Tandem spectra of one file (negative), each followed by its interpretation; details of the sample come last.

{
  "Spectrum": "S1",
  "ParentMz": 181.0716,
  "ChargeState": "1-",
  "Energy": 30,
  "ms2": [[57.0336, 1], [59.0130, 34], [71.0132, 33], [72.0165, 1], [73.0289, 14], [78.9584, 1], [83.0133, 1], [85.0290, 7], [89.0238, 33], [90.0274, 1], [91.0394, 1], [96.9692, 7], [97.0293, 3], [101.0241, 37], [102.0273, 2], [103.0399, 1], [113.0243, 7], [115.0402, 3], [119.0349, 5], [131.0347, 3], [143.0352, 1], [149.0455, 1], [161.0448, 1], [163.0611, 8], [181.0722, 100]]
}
C6H14O6, [M-H]-: Mannitol or an isomer (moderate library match). OCC(O)C(O)C(O)C(O)CO Stereochemistry is not determined. Compound class: Organic oxygen compounds / Organooxygen compounds. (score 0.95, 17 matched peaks). Retention 0.8 min.
Fragment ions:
- 57.0336 C3H5O-
- 59.0130 C2H3O2-
- 71.0132 C3H3O2-
- 73.0289 C3H5O2-
- 83.0133 C4H3O2-
- 85.0290 C4H5O2-
- 89.0238 C3H5O3-
- 97.0293 C5H5O2-
- 101.0241 C4H5O3-
- 113.0243 C5H5O3-
- 115.0402 C5H7O3-
- 119.0349 C4H7O4-
- 131.0347 C5H7O4-
- 149.0455 C5H9O5-
- 163.0611 C6H11O5-
- 181.0722 C6H13O6- precursor

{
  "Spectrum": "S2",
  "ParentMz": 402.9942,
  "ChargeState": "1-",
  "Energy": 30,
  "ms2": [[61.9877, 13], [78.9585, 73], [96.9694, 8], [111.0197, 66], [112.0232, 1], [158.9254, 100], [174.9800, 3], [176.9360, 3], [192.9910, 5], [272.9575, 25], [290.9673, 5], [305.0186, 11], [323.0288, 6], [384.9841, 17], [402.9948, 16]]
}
[M-H]- of Uridine 5'-diphosphate (C9H14N2O12P2); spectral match. O=c1ccn(C2OC(COP(=O)(O)OP(=O)(O)O)C(O)C2O)c(=O)[nH]1 Stereochemistry is not determined. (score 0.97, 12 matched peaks). Retention 1.0 min.
Fragment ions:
- 78.9585 O3P- metaphosphate
- 96.9694 H2O4P- dihydrogen phosphate
- 111.0197 C4H3N2O2-
- 174.9800 C5H4O5P-
- 192.9910 C5H6O6P-
- 272.9575 C5H7O9P2-
- 290.9673 C5H9O10P2-
- 323.0288 C9H12N2O9P-
- 384.9841 C9H11N2O11P2-
- 402.9948 C9H13N2O12P2- precursor

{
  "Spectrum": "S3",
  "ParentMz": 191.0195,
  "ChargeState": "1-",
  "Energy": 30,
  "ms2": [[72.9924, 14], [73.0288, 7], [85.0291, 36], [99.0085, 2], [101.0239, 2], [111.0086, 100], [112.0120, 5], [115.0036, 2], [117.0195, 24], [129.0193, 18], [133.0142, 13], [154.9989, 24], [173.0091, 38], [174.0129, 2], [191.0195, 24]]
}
[M-H]-, C6H8O7, O=C(O)CC(C(=O)O)C(O)C(=O)O, Isocitric acid [level 2]. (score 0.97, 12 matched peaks). Retention 1.1 min.
Fragment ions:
- 72.9924 C2HO3-
- 73.0288 C3H5O2-
- 85.0291 C4H5O2-
- 99.0085 C4H3O3-
- 101.0239 C4H5O3-
- 111.0086 C5H3O3-
- 117.0195 C4H5O4-
- 129.0193 C5H5O4-
- 173.0091 C6H5O6-
- 191.0195 C6H7O7- precursor

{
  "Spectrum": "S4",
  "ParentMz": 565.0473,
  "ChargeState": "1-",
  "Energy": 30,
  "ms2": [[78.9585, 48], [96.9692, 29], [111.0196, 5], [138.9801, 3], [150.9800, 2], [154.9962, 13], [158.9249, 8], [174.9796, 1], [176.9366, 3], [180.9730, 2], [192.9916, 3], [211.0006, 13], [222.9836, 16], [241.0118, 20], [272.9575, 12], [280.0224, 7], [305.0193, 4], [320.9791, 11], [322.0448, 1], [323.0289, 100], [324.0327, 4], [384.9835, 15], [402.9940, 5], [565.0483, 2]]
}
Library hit: Uridine diphosphate glucose; C15H24N2O17P2; [M-H]-; O=c1nc(O)ccn1C1OC(COP(=O)(O)OP(=O)(O)OC2OC(CO)C(O)C(O)C2O)C(O)C1O. Regioisomers cannot be ruled out by MS2. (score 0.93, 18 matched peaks). Retention 1.1 min.
Fragment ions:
- 78.9585 O3P-
- 96.9692 H2O4P-
- 111.0196 C4H3N2O2-
- 138.9801 C2H4O5P-
- 150.9800 C3H4O5P-
- 174.9796 C5H4O5P-
- 211.0006 C5H8O7P-
- 241.0118 C6H10O8P-
- 280.0224 C8H11NO8P-
- 305.0193 C7H15O9P2-
- 384.9835 C9H11N2O11P2-
- 402.9940 C9H13N2O12P2-
- 565.0483 C15H23N2O17P2- precursor

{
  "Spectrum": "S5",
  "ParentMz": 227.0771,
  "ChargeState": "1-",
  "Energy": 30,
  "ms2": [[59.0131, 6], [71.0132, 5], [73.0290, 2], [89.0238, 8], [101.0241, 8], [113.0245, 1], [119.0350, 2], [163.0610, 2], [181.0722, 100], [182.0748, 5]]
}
Tentative: Mannitol (C6H14O6, [M+HCOO]-), OC(C(O)CO)C(O)C(O)CO, or a close isomer. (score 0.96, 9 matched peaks). Retention 1.2 min.
Fragment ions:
- 59.0131 C2H3O2-
- 71.0132 C3H3O2-
- 73.0290 C3H5O2-
- 89.0238 C3H5O3-
- 101.0241 C4H5O3-
- 113.0245 C5H5O3-
- 119.0350 C4H7O4-
- 163.0610 C6H11O5-
- 181.0722 C6H13O6-

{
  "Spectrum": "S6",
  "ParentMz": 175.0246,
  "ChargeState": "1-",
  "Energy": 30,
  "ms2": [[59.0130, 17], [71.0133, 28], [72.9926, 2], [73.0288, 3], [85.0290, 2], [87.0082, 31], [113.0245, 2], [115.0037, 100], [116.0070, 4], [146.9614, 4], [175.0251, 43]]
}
[M-H]-, C6H8O6, OCC(O)C1OC(=O)C(O)=C1O, Ascorbic acid [level 2] Could also be OCC(O)c1oc(O)c(O)c1O. (Organoheterocyclic compounds > Dihydrofurans). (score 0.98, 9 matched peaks). Retention 1.2 min.
Fragment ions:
- 59.0130 C2H3O2-
- 71.0133 C3H3O2-
- 72.9926 C2HO3-
- 73.0288 C3H5O2-
- 85.0290 C4H5O2-
- 87.0082 C3H3O3-
- 113.0245 C5H5O3-
- 115.0037 C4H3O4-
- 175.0251 C6H7O6- precursor

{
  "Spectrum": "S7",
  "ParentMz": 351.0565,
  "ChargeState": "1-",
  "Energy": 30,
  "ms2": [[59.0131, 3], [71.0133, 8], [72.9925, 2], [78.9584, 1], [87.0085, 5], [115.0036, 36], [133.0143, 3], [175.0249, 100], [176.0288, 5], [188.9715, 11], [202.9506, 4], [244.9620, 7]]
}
Level 2: Ascorbic acid | C6H8O6 | [2M-H]- | O=C1OC(C(O)CO)C(O)=C1O Isomers are not excluded. Belongs to Organoheterocyclic compounds / Dihydrofurans. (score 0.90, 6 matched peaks). Retention 1.3 min.
Fragment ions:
- 59.0131 C2H3O2- acetate or sugar cross-ring ion
- 71.0133 C3H3O2-
- 87.0085 C3H3O3-
- 115.0036 C4H3O4-
- 175.0249 C6H7O6-

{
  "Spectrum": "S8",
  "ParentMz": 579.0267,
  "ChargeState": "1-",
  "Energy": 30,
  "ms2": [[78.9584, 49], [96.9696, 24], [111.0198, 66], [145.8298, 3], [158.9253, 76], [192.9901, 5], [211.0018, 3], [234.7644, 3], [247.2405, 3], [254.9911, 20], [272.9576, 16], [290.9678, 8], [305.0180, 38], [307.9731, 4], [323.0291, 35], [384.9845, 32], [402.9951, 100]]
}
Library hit: Uridine 5'-diphosphoglucuronic acid; C15H22N2O18P2; [M-H]-; O=C(O)C1OC(OP(=O)(O)OP(=O)(O)OCC2OC(n3ccc(=O)[nH]c3=O)C(O)C2O)C(O)C(O)C1O. Stereochemistry is not determined. Belongs to Nucleosides, nucleotides, and analogues > Pyrimidine nucleotides. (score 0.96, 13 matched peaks). Retention 1.3 min.
Fragment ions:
- 78.9584 O3P-
- 96.9696 H2O4P-
- 111.0198 C4H3N2O2-
- 192.9901 C5H6O6P-
- 211.0018 C5H8O7P-
- 254.9911 C6H8O9P-
- 290.9678 C5H9O10P2-
- 305.0180 C9H10N2O8P-
- 323.0291 C7H17O10P2-
- 402.9951 C9H13N2O12P2-

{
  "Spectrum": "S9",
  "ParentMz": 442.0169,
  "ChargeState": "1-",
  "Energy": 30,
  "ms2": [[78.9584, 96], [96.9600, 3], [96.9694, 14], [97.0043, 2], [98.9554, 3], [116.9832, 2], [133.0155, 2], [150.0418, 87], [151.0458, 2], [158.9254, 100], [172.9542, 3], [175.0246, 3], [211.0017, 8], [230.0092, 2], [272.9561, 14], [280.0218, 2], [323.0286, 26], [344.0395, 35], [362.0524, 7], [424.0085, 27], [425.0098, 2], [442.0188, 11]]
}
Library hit: Guanosine diphosphate; C10H15N5O11P2; [M-H]-; Nc1nc2c(ncn2C2OC(COP(=O)(O)OP(=O)(O)O)C(O)C2O)c(=O)[nH]1. Compound class: Purine nucleotides. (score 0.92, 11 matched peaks). Retention 1.4 min.
Fragment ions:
- 78.9584 O3P- metaphosphate
- 96.9694 H2O4P- dihydrogen phosphate
- 150.0418 C5H4N5O-
- 230.0092 C3H10N3O5P2-
- 272.9561 C5H7O9P2-
- 344.0395 C10H11N5O7P-
- 442.0188 C10H14N5O11P2- precursor

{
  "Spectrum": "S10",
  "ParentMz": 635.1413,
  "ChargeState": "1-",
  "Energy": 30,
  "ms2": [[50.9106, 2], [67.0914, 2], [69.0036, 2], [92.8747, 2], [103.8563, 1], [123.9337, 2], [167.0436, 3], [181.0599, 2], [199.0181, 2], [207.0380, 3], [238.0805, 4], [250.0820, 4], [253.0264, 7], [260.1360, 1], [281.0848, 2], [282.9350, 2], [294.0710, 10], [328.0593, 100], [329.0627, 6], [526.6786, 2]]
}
Unknown. Retention 1.7 min.

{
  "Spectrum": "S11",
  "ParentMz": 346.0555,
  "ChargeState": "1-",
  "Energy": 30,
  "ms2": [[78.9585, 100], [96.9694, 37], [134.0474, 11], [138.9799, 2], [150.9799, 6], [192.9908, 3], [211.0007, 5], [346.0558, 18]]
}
adenosine 5'-monophosphate, C10H14N5O7P, [M-H]-, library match (level 2). SMILES Nc1ncnc2c1ncn2C1OC(COP(=O)(O)O)C(O)C1O Could also be 2'-Deoxyguanosine 5'-monophosphate (Nc1nc(=O)c2ncn(C3CC(O)C(COP(=O)(O)O)O3)c2[nH]1). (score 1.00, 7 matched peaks). Retention 1.8 min.
Fragment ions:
- 78.9585 O3P-
- 96.9694 H2O4P-
- 134.0474 C5H4N5-
- 138.9799 C2H4O5P-
- 150.9799 C3H4O5P-
- 211.0007 C5H8O7P-
- 346.0558 C10H13N5O7P- precursor

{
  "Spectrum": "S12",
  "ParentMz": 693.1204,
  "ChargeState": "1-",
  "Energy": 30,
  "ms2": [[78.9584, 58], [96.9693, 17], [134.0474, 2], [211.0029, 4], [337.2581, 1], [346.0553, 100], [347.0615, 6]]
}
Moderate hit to adenosine 5'-monophosphate, Nc1ncnc2c1ncn2C1OC(COP(=O)(O)O)C(O)C1O; C10H14N5O7P as [2M-H]-. The formula is firmer than the structure. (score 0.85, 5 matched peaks). Retention 1.8 min.
Fragment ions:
- 78.9584 O3P-
- 96.9693 H2O4P-
- 134.0474 C5H4N5-

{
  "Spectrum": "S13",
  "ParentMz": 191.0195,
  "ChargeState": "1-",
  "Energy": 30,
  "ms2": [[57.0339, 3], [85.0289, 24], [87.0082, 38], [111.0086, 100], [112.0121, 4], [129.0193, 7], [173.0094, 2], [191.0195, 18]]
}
Neutral formula C6H8O7 ([M-H]-); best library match Citric acid, SMILES C(=O)(O)C(O)(CC(=O)O)CC(=O)O. Stereochemistry is not determined. Belongs to Organic acids and derivatives / Carboxylic acids and derivatives. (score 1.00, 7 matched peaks). Retention 2.1 min.
Fragment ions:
- 57.0339 C3H5O-
- 85.0289 C4H5O2-
- 87.0082 C3H3O3-
- 111.0086 C5H3O3-
- 129.0193 C5H5O4-
- 173.0094 C6H5O6-
- 191.0195 C6H7O7- precursor

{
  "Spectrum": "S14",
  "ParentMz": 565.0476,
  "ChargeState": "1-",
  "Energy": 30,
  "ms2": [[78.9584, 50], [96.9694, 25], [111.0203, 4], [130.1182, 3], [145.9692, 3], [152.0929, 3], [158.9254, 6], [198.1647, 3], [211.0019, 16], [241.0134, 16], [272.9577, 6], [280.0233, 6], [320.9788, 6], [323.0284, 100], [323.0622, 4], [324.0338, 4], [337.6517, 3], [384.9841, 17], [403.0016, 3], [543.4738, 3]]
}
[M-H]-, C15H24N2O17P2, OP(=O)(OCC1OC(n2ccc(O)nc2=O)C(O)C1O)OP(=O)(O)OC1OC(CO)C(O)C(O)C1O, Uridine diphosphate glucose [level 2] Isomers are not excluded. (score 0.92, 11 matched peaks). Retention 2.1 min.
Fragment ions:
- 78.9584 O3P-
- 96.9694 H2O4P-
- 111.0203 C4H3N2O2-
- 211.0019 C5H8O7P-
- 323.0284 C9H12N2O9P-
- 384.9841 C9H11N2O11P2-

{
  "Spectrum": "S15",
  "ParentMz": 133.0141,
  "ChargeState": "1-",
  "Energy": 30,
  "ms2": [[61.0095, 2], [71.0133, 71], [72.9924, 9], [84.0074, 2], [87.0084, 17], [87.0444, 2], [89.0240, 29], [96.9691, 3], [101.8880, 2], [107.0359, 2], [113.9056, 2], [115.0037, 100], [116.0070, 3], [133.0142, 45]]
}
[M-H]- of Malic acid (C4H6O5); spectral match. O=C(O)CC(O)C(=O)O. Class: Organic acids and derivatives / Hydroxy acids and derivatives. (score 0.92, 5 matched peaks). Retention 2.5 min.
Fragment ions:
- 71.0133 C3H3O2-
- 72.9924 C2HO3-
- 87.0084 C3H3O3-
- 89.0240 C3H5O3-
- 115.0037 C4H3O4-
- 133.0142 C4H5O5- precursor

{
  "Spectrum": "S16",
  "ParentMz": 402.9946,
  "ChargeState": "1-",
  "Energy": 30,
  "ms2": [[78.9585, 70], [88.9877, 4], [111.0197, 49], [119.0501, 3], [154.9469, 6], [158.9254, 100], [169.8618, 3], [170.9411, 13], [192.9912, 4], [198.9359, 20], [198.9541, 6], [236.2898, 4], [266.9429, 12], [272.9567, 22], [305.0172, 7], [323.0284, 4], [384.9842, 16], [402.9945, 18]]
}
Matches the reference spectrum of Uridine 5'-diphosphate. Formula C9H14N2O12P2, ion [M-H]-, structure O=c1ccn(C2OC(COP(=O)(O)OP(=O)(O)O)C(O)C2O)c(=O)[nH]1. A positional isomer or stereoisomer could give the same spectrum. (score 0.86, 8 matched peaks). Retention 2.7 min.
Fragment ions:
- 78.9585 O3P- metaphosphate
- 111.0197 C4H3N2O2-
- 192.9912 C5H6O6P-
- 272.9567 C5H7O9P2-
- 305.0172 C9H10N2O8P-
- 323.0284 C9H12N2O9P-
- 384.9842 C9H11N2O11P2-
- 402.9945 C9H13N2O12P2- precursor

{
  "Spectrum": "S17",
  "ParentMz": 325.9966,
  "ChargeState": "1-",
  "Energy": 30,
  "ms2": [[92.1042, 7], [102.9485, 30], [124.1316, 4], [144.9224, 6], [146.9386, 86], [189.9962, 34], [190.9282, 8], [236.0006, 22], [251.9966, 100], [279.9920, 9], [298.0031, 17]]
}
No annotation. Retention 3.6 min.

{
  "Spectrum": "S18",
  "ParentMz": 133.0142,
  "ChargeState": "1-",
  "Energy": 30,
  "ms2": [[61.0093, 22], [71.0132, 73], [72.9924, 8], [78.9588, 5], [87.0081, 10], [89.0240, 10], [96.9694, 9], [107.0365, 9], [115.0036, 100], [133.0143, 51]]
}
[M-H]- of Malic acid (C4H6O5); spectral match. O=C(O)CC(O)C(=O)O A positional isomer or stereoisomer could give the same spectrum. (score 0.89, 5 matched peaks). Retention 3.7 min.
Fragment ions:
- 71.0132 C3H3O2-
- 72.9924 C2HO3-
- 87.0081 C3H3O3-
- 89.0240 C3H5O3-
- 115.0036 C4H3O4-
- 133.0143 C4H5O5- precursor

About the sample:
Sample origin: Zea mays
Acquired on: Thermo Q Exactive Orbitrap
Sample metadata: method: negative mode; treatment: control temperature (normal day / normal night); material: Maize kernel; time: 16 days after pollination; chromatography: Reversed phase; ACE Excel 2 C18-PFP (100 x 2.1mm, 2um)
Project: 2014 Biotron Experiment Metabolites
